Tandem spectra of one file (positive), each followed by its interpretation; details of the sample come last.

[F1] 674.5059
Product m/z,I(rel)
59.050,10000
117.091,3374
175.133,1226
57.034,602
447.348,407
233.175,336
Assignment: Best structure, with high confidence: PPG (11), CC(O)COC(C)COC(C)COC(C)COC(C)COC(C)COC(C)COC(C)COC(C)COC(C)COC(C)CO (C33H68O12, [M+NH4]+). Likely class: Organooxygen compounds. RT = 4.7 min.
Peaks:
175.133 C9H19O3+
117.091 C6H13O2+
59.050 C3H7O+
57.034 C3H5O+
Structure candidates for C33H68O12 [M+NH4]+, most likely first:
0.94 PPG (11), CC(O)COC(C)COC(C)COC(C)COC(C)COC(C)COC(C)COC(C)COC(C)COC(C)COC(C)CO
0.06 none of these

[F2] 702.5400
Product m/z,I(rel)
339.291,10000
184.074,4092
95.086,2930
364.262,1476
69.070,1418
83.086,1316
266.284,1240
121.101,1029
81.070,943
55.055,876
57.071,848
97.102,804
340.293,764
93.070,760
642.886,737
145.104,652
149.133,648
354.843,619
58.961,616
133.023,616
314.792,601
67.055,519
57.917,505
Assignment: The ion is C39H77NO7P+. RT = 4.7 min.
Peaks:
364.262 C18H39NO4P+
339.291 C21H39O3+
266.284 C18H36N+
184.074 C5H15NO4P+
149.133 C11H17+
121.101 C9H13+
97.102 C7H13+
95.086 C7H11+
93.070 C7H9+
83.086 C6H11+
81.070 C6H9+
69.070 C5H9+
67.055 C5H7+
57.071 C4H9+
55.055 C4H7+

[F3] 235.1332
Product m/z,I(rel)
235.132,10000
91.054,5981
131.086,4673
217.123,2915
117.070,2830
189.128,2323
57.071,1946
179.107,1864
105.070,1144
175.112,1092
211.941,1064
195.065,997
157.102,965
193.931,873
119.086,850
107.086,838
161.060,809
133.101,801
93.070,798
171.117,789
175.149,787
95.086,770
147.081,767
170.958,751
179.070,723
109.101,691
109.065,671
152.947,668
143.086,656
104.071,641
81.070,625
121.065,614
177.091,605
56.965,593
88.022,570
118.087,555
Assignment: The ion is C14H19O3+. RT = 4.8 min.
Peaks:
235.132 C14H19O3+ (precursor)
217.123 C14H17O2+ loss of H2O
189.128 C13H17O+ loss of CH2O2
179.107 C11H15O2+ loss of C3H4O
179.070 C10H11O3+ loss of C4H8
177.091 C11H13O2+ loss of C3H6O
175.112 C12H15O+ loss of C2H4O2
171.117 C13H15+ loss of CH2O2 + H2O
161.060 C10H9O2+ loss of C4H10O
157.102 C12H13+ loss of C2H6O3
147.081 C10H11O+ loss of C4H8O2
143.086 C11H11+ loss of C3H8O3
133.101 C10H13+
131.086 C10H11+
121.065 C8H9O+
119.086 C9H11+
117.070 C9H9+
109.101 C8H13+
109.065 C7H9O+
107.086 C8H11+
105.070 C8H9+
95.086 C7H11+
93.070 C7H9+
91.054 C7H7+
81.070 C6H9+
57.071 C4H9+

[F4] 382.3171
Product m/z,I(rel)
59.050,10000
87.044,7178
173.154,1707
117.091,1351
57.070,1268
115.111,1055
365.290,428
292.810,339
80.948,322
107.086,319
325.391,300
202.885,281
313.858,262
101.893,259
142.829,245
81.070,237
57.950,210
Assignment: C19H44NO6+; most likely C19H40O6 as [M+NH4]+. No structure assigned. RT = 4.8 min.
Peaks:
365.290 C19H41O6+ loss of NH3
173.154 C10H21O2+
117.091 C6H13O2+
115.111 C7H15O+
87.044 C4H7O2+
59.050 C3H7O+
57.070 C4H9+
Structure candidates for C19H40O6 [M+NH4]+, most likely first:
0.20 5,8,11,14-tetramethyl-4,7,10,13,16-pentaoxaicosan-2-ol, CCCCOCC(C)OCC(C)OCC(C)OCC(C)OCC(C)O
0.10 CCCCOC(C)COC(C)COC(C)COC(C)COC(C)CO
0.06 CC(C)COC(C)COC(C)COC(C)COC(C)COC(C)CO
0.64 none of these

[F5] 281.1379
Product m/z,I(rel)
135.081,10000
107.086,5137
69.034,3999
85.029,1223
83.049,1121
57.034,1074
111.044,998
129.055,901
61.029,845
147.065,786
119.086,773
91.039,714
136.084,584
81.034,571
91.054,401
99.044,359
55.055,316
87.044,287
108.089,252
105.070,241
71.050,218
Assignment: The ion is C15H21O5+. RT = 4.8 min.
Peaks:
147.065 C6H11O4+
135.081 C9H11O+
129.055 C6H9O3+
119.086 C9H11+
111.044 C6H7O2+
107.086 C8H11+
91.054 C7H7+
91.039 C3H7O3+
85.029 C4H5O2+
83.049 C5H7O+
81.034 C5H5O+
69.034 C4H5O+
61.029 C2H5O2+
57.034 C3H5O+
Structure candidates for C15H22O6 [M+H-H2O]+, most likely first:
0.27 Cc1ccc(C2OC(CO)C(O)C(C(O)CO)O2)cc1C
0.09 Cc1ccc(C2OCC(O)C(C(O)C(O)CO)O2)cc1C
0.07 Cc1ccc(C2OCC(O)C(C(O)C(O)CO)O2)c(C)c1
0.57 none of these

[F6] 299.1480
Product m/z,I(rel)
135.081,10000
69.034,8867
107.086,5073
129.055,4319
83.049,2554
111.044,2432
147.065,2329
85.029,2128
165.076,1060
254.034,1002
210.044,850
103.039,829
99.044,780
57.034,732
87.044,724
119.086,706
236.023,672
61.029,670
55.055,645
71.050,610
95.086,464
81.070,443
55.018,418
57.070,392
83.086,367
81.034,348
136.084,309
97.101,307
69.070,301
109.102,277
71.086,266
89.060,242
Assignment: C15H23O6+; most likely C15H22O6 as [M+H]+. No structure assigned. RT = 4.8 min.
Peaks:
165.076 C6H13O5+
147.065 C6H11O4+
135.081 C9H11O+
129.055 C6H9O3+
119.086 C9H11+
111.044 C6H7O2+
107.086 C8H11+
103.039 C4H7O3+
99.044 C5H7O2+
95.086 C7H11+
87.044 C4H7O2+
85.029 C4H5O2+
83.049 C5H7O+
81.070 C6H9+
71.050 C4H7O+
69.034 C4H5O+
61.029 C2H5O2+
57.034 C3H5O+
55.055 C4H7+
55.018 C3H3O+
Structure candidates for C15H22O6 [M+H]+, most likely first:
0.14 Cc1ccc(C2OCC(O)C(C(O)C(O)CO)O2)cc1C
0.11 Cc1ccc(C2OC(CO)C(O)C(C(O)CO)O2)cc1C
0.05 Cc1ccc(C2OCC(O)C(C(O)C(O)CO)O2)c(C)c1
0.70 none of these

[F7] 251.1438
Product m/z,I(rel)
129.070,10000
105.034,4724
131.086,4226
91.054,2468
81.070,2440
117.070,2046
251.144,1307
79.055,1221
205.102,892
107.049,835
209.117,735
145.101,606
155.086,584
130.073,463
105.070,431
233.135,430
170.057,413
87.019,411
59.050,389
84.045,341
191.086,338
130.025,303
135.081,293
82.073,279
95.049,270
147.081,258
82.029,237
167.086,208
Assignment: The ion is C18H19O+. RT = 4.9 min.
Peaks:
251.144 C18H19O+ (precursor)
205.102 C16H13+ loss of C2H6O
155.086 C12H11+ loss of C6H8O
145.101 C11H13+
131.086 C10H11+
129.070 C10H9+
117.070 C9H9+
107.049 C7H7O+
105.070 C8H9+
105.034 C7H5O+
91.054 C7H7+
81.070 C6H9+
79.055 C6H7+

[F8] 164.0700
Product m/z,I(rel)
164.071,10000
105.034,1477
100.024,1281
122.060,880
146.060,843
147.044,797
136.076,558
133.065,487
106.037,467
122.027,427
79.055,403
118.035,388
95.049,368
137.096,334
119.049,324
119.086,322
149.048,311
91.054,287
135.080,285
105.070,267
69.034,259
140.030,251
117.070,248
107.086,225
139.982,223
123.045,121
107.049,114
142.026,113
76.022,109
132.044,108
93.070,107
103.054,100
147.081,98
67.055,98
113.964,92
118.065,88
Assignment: The ion is C9H10NO2+. RT = 4.9 min.
Peaks:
164.071 C9H10NO2+ (precursor)
149.048 C8H7NO2+•
147.044 C9H7O2+ loss of NH3
146.060 C9H8NO+ loss of H2O
136.076 C8H10NO+ loss of CO
132.044 C8H6NO+ loss of CH4O
123.045 C7H7O2+ loss of C2H3N
122.060 C7H8NO+ loss of C2H2O
119.049 C8H7O+ loss of CH3NO
118.065 C8H8N+ loss of CH2O2
107.049 C7H7O+ loss of C2H3NO
105.070 C8H9+ loss of CHNO2
105.034 C7H5O+ loss of C2H5NO
103.054 C8H7+ loss of CH3NO2
95.049 C6H7O+ loss of C3H3NO
93.070 C7H9+ loss of C2HNO2
91.054 C7H7+ loss of C2H3NO2
79.055 C6H7+ loss of C3H3NO2
69.034 C4H5O+ loss of C5H5NO
67.055 C5H7+ loss of C4H3NO2

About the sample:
Instrument: Q Exactive
Method: C18 positive ESI, Q Exactive
Run type: blank
Study: Amerindians UrbanizationGradient
Keywords: feces, urine, skin, urban
